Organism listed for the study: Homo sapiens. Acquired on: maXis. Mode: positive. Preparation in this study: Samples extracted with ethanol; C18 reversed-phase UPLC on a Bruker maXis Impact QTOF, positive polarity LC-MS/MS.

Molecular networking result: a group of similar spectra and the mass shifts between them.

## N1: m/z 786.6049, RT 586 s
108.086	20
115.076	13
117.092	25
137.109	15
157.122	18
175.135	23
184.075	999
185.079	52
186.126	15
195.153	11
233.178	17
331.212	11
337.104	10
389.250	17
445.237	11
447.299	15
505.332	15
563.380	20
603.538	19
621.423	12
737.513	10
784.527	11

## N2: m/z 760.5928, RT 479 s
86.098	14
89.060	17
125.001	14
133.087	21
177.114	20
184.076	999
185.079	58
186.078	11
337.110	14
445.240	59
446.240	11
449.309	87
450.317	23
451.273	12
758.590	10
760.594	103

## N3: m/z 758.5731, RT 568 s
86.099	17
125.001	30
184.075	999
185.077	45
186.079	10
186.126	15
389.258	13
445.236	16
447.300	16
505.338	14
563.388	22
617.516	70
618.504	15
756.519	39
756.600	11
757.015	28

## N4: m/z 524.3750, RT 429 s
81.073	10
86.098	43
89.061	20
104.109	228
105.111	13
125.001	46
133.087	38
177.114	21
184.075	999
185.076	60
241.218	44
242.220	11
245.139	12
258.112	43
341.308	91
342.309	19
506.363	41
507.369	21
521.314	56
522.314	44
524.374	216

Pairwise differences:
N2 vs N4: delta m/z 236.218, +C16H28O
N2 vs N3: delta m/z 2.020, +H2
N1 vs N3: delta m/z 28.032, +C2H4

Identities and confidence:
N4: LPC 18:0, C26H54NO7P, [M+H]+; lysophosphatidylcholine by its class-specific fragments.
N2: Ion C42H83NO8P+, likely [M+H]+ of C42H82NO8P; structure open. Likely class: Glycerophospholipids.
N3: Fragments are those of a phosphatidylcholine. Mass fits PC 34:2, C42H80NO8P, as [M+H]+.
N1: Level 3: PC 36:2 | C44H84NO8P | [M+H]+.
